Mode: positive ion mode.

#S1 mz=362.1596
79.055 = 3 | 81.071 = 9 [C6H9+] | 93.070 = 4 [C7H9+] | 95.086 = 4 [C7H11+] | 108.081 = 7 [C7H10N+] | 126.055 = 7 [C6H8NO2+] | 136.076 = 4 [C8H10NO+] | 138.055 = 13 [C7H8NO2+] | 138.091 = 3 | 152.034 = 18 [C7H6NO3+] | 164.070 = 4 [C9H10NO2+] | 170.045 = 100 [C7H8NO4+] | 179.154 = 7 | 180.066 = 13 [C9H10NO3+] | 204.066 = 13 [C11H10NO3+] | 207.149 = 3 | 218.118 = 11 [C13H16NO2+] | 219.121 = 11 | 220.122 = 15 | 222.076 = 27 [C11H12NO4+] | 230.118 = 19 [C14H16NO2+] | 232.098 = 4 | 248.128 = 75 [C14H18NO3+] | 250.071 = 13 [C12H12NO5+] | 290.165 = 4 | 300.157 = 4 | 328.155 = 14 | 346.165 = 3
-> Composition C19H24NO6+; not identified further. RT 10.4 min.

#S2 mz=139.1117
71.014 = 83 | 71.050 = 55 [C4H7O+] | 71.086 = 57 [C5H11+] | 79.055 = 15 [C6H7+] | 81.034 = 36 [C5H5O+] | 81.071 = 92 [C6H9+] | 83.050 = 7 [C5H7O+] | 83.086 = 3 | 85.029 = 20 | 85.065 = 7 [C5H9O+] | 93.070 = 13 [C7H9+] | 95.013 = 91 | 95.050 = 33 [C6H7O+] | 95.086 = 100 [C7H11+] | 97.029 = 6 | 97.065 = 16 [C6H9O+] | 99.008 = 4 | 99.045 = 60 | 99.081 = 37 [C6H11O+] | 105.070 = 4 | 113.043 = 5 | 113.060 = 33 | 115.054 = 6 | 116.972 = 18 | 123.008 = 5 | 123.044 = 10 | 123.081 = 17 [C8H11O+] | 123.117 = 7
-> Composition C9H15O+; not identified further. RT 10.4 min.

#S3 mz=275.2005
71.086 = 5 [C5H11+] | 79.055 = 12 [C6H7+] | 81.071 = 11 [C6H9+] | 91.055 = 23 [C7H7+] | 93.070 = 14 [C7H9+] | 95.086 = 11 [C7H11+] | 105.070 = 38 [C8H9+] | 107.086 = 9 [C8H11+] | 109.101 = 5 [C8H13+] | 117.070 = 9 [C9H9+] | 119.086 = 22 [C9H11+] | 121.101 = 7 [C9H13+] | 131.086 = 15 [C10H11+] | 133.101 = 25 [C10H13+] | 145.101 = 21 [C11H13+] | 147.117 = 25 [C11H15+] | 159.117 = 12 [C12H15+] | 161.096 = 9 [C11H13O+] | 161.132 = 5 [C12H17+] | 163.112 = 5 [C11H15O+] | 173.133 = 8 [C13H17+] | 177.128 = 5 [C12H17O+] | 179.107 = 21 [C11H15O2+] | 183.117 = 5 | 229.195 = 5 [C17H25+] | 239.179 = 8 [C18H23+] | 257.190 = 15 [C18H25O+] | 275.201 = 100 [C18H27O2+ precursor]
-> Composition C18H27O2+; not identified further. Likely class: Fatty Acyls. RT 10.5 min.

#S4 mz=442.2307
70.066 = 3 | 79.054 = 2 | 81.071 = 3 | 84.044 = 2 | 84.081 = 4 [C5H10N+] | 86.097 = 4 [C5H12N+] | 91.054 = 2 | 93.070 = 3 | 95.086 = 4 [C7H11+] | 105.070 = 2 | 107.085 = 2 | 109.101 = 2 | 114.055 = 17 [C5H8NO2+] | 116.071 = 3 [C5H10NO2+] | 120.081 = 7 [C8H10N+] | 130.049 = 2 | 133.101 = 2 | 134.096 = 2 | 188.068 = 20 [C9H11NNaO2+] | 196.094 = 24 [C8H15NNaO3+] | 233.129 = 2 | 251.139 = 2 | 256.155 = 2 | 285.121 = 3 | 297.157 = 3 [C16H22N2NaO2+] | 328.175 = 23 [C17H25N2NaO3+•] | 343.163 = 77 [C17H24N2NaO4+] | 442.232 = 100 [C22H33N3NaO5+ precursor]
-> Likely formula C22H33N3O5 ([M+Na]+, ion C22H33N3NaO5+). Likely class: Polypeptides. RT 10.5 min.

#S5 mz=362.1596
79.055 = 3 | 81.071 = 9 [C6H9+] | 88.040 = 3 | 93.070 = 3 | 108.081 = 7 [C7H10N+] | 126.055 = 7 [C6H8NO2+] | 130.050 = 3 | 136.076 = 4 [C8H10NO+] | 138.055 = 12 [C7H8NO2+] | 152.034 = 16 [C7H6NO3+] | 164.071 = 3 | 170.045 = 100 [C7H8NO4+] | 180.066 = 12 [C9H10NO3+] | 204.066 = 11 [C11H10NO3+] | 206.118 = 3 | 218.118 = 9 [C13H16NO2+] | 219.121 = 9 | 220.121 = 11 | 222.076 = 27 [C11H12NO4+] | 224.092 = 3 | 230.118 = 20 [C14H16NO2+] | 232.097 = 4 [C13H14NO3+] | 248.128 = 76 [C14H18NO3+] | 250.071 = 13 [C12H12NO5+] | 290.165 = 3 | 300.157 = 3 | 328.155 = 15 | 346.165 = 3
-> Composition C19H24NO6+; not identified further. RT 10.7 min.

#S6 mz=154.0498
71.941 = 5 | 80.050 = 12 [C5H6N+] | 81.034 = 12 [C5H5O+] | 82.066 = 1 | 83.050 = 1 | 84.045 = 2 | 89.951 = 1 | 95.086 = 1 | 96.045 = 1 | 98.061 = 3 [C5H8NO+] | 108.045 = 22 [C6H6NO+] | 108.081 = 1 | 109.029 = 18 [C6H5O2+] | 109.102 = 1 | 112.040 = 2 | 112.967 = 3 | 113.035 = 2 | 124.040 = 2 | 125.047 = 2 | 126.055 = 15 [C6H8NO2+] | 126.091 = 2 | 127.040 = 1 | 130.977 = 3 | 136.039 = 9 [C7H6NO2+] | 137.023 = 66 [C7H5O3+] | 137.059 = 2 | 152.034 = 8 | 154.050 = 100 [C7H8NO3+ precursor]
-> Likely formula C7H7NO3 ([M+H]+, ion C7H8NO3+). RT 10.7 min.

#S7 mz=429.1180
70.066 = 9 | 72.081 = 10 | 84.045 = 10 | 86.097 = 25 | 116.071 = 9 | 140.107 = 8 | 197.060 = 12 [C13H9O2+] | 223.039 = 21 | 225.055 = 22 [C14H9O3+] | 237.055 = 9 [C15H9O3+] | 240.042 = 21 [C14H8O4+•] | 254.057 = 22 [C15H10O4+•] | 255.065 = 11 [C15H11O4+] | 257.080 = 8 | 258.052 = 12 [C14H10O5+•] | 279.065 = 24 [C17H11O4+] | 283.060 = 100 [C16H11O5+] | 299.055 = 24 [C16H11O6+] | 301.071 = 8 [C16H13O6+] | 307.096 = 14 [C19H15O4+] | 308.104 = 52 [C19H16O4+•] | 323.128 = 24 [C20H19O4+] | 327.050 = 53 [C17H11O7+] | 335.092 = 12 [C20H15O5+] | 367.118 = 71 [C21H19O6+] | 385.128 = 54 [C21H21O7+] | 411.108 = 12 [C22H19O8+] | 429.119 = 13 [C22H21O9+ precursor]
-> Level 4: C22H21O9+. RT 10.8 min.

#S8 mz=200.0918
70.066 = 7 [C4H8N+] | 81.071 = 11 [C6H9+] | 84.045 = 7 [C4H6NO+] | 84.081 = 10 [C5H10N+] | 93.071 = 8 [C7H9+] | 95.050 = 7 [C6H7O+] | 95.073 = 9 | 95.086 = 9 [C7H11+] | 97.065 = 7 [C6H9O+] | 108.081 = 17 [C7H10N+] | 110.061 = 11 [C6H8NO+] | 110.097 = 100 [C7H12N+] | 112.040 = 9 [C5H6NO2+] | 117.960 = 13 | 126.055 = 7 [C6H8NO2+] | 126.092 = 25 [C7H12NO+] | 136.075 = 12 [C8H10NO+] | 138.091 = 14 [C8H12NO+] | 140.034 = 6 [C6H6NO3+] | 154.051 = 12 [C7H8NO3+] | 154.086 = 86 [C8H12NO2+] | 156.103 = 6 [C8H14NO2+] | 158.154 = 7 | 164.070 = 7 | 182.045 = 7 | 182.082 = 18 [C9H12NO3+] | 182.117 = 12 | 200.092 = 34 [C9H14NO4+ precursor]
-> Composition C9H14NO4+; not identified further. Likely class: Carboxylic acids and derivatives. RT 10.9 min.

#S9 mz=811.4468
81.070 = 20 [C6H9+] | 85.029 = 29 [C4H5O2+] | 91.040 = 18 [C3H7O3+] | 93.070 = 18 [C7H9+] | 95.086 = 65 [C7H11+] | 97.029 = 18 [C5H5O2+] | 107.086 = 28 [C8H11+] | 109.102 = 33 [C8H13+] | 119.086 = 22 [C9H11+] | 121.101 = 24 [C9H13+] | 133.101 = 26 [C10H13+] | 135.117 = 24 [C10H15+] | 141.018 = 84 [C6H5O4+] | 145.101 = 16 [C11H13+] | 147.117 = 23 [C11H15+] | 149.133 = 24 [C11H17+] | 159.117 = 25 [C12H15+] | 161.133 = 21 [C12H17+] | 173.133 = 21 [C13H17+] | 175.148 = 19 [C13H19+] | 187.148 = 18 [C14H19+] | 189.164 = 25 [C14H21+] | 201.164 = 17 [C15H21+] | 231.175 = 14 [C16H23O+] | 261.185 = 21 [C17H25O2+] | 419.331 = 26 [C30H43O+] | 437.342 = 100 [C30H45O2+] | 455.352 = 67 [C30H47O3+]
-> [M+H]+ of C42H66O15: Spinasaponin B, CC1(C)CCC2(C(=O)O)CCC3(C)C(=CCC4C5(C)CCC(OC6OC(C(=O)O)C(O)C(OC7OC(CO)C(O)C(O)C7O)C6O)C(C)(CO)C5CCC43C)C2C1, or an isomer much like it. Likely class: Prenol lipids. RT 10.9 min.

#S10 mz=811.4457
81.071 = 18 [C6H9+] | 85.029 = 31 [C4H5O2+] | 93.070 = 14 [C7H9+] | 95.013 = 16 [C5H3O2+] | 95.086 = 53 [C7H11+] | 97.029 = 18 [C5H5O2+] | 105.071 = 18 [C8H9+] | 107.086 = 31 [C8H11+] | 109.102 = 23 [C8H13+] | 119.086 = 26 [C9H11+] | 121.101 = 21 [C9H13+] | 133.101 = 21 [C10H13+] | 135.117 = 21 [C10H15+] | 141.018 = 79 [C6H5O4+] | 145.102 = 16 [C11H13+] | 147.117 = 26 [C11H15+] | 149.133 = 19 [C11H17+] | 159.117 = 23 [C12H15+] | 161.133 = 15 [C12H17+] | 173.133 = 20 [C13H17+] | 175.148 = 17 [C13H19+] | 187.148 = 16 [C14H19+] | 189.164 = 25 [C14H21+] | 231.174 = 16 [C16H23O+] | 261.184 = 16 [C17H25O2+] | 419.332 = 29 [C30H43O+] | 437.341 = 100 [C30H45O2+] | 455.352 = 58 [C30H47O3+]
-> [M+H]+ of C42H66O15: Spinasaponin B, CC1(C)CCC2(C(=O)O)CCC3(C)C(=CCC4C5(C)CCC(OC6OC(C(=O)O)C(O)C(OC7OC(CO)C(O)C(O)C7O)C6O)C(C)(CO)C5CCC43C)C2C1, or an isomer much like it. Likely class: Prenol lipids. RT 10.9 min.

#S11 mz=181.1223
79.055 = 41 [C6H7+] | 81.070 = 64 [C6H9+] | 83.050 = 21 [C5H7O+] | 91.055 = 14 [C7H7+] | 93.070 = 62 [C7H9+] | 95.086 = 19 [C7H11+] | 97.065 = 12 [C6H9O+] | 107.050 = 10 [C7H7O+] | 107.086 = 41 [C8H11+] | 109.102 = 10 [C8H13+] | 111.044 = 11 [C6H7O2+] | 116.972 = 53 | 119.086 = 11 [C9H11+] | 121.065 = 11 [C8H9O+] | 121.101 = 100 [C9H13+] | 123.081 = 10 [C8H11O+] | 125.060 = 21 [C7H9O2+] | 135.081 = 18 [C9H11O+] | 135.117 = 43 [C10H15+] | 139.076 = 10 [C8H11O2+] | 139.988 = 16 | 145.101 = 26 [C11H13+] | 153.091 = 18 [C9H13O2+] | 163.075 = 9 | 163.112 = 31 [C11H15O+] | 163.148 = 11 | 171.065 = 8 | 181.122 = 62 [C11H17O2+ precursor]
-> Composition C11H17O2+; not identified further. Possibly formed in the source. RT 10.9 min.

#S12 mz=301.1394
70.066 = 56 [C4H8N+] | 79.055 = 3 | 84.045 = 2 | 90.019 = 7 [C2H4NO3+] | 91.055 = 4 | 93.070 = 2 | 95.086 = 2 | 96.045 = 2 | 103.055 = 6 [C8H7+] | 105.070 = 2 | 107.049 = 3 | 107.086 = 2 | 116.071 = 100 [C5H10NO2+] | 120.081 = 12 [C8H10N+] | 126.055 = 3 | 131.049 = 3 | 136.039 = 8 [C7H6NO2+] | 138.055 = 2 | 154.050 = 3 | 158.081 = 8 [C7H12NO3+] | 198.092 = 6 | 210.092 = 3 | 226.086 = 2 | 237.102 = 2 | 238.086 = 4 | 255.113 = 6 | 259.107 = 3 | 284.092 = 2
-> Likely formula C13H20N2O6 ([M+H]+, ion C13H21N2O6+). Likely class: Carboxylic acids and derivatives. RT 11.0 min.
Ranked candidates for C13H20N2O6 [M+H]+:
CCC(C)C(NC(=O)C(=O)O)C(=O)N1CCCC1C(=O)O (in silico) 0.07
CC(C)CC(NC(=O)C(=O)O)C(=O)N1CCCC1C(=O)O (in silico) 0.04
none of these 0.89

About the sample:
Sample origin: Streptomyces pratensis
Mass spectrometer: Q Exactive
Study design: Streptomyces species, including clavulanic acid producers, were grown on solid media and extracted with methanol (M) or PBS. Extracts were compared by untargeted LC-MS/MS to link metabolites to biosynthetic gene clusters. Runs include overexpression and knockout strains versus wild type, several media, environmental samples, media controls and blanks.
Extract: PBS
Genotype: wild type
Medium: SY
Data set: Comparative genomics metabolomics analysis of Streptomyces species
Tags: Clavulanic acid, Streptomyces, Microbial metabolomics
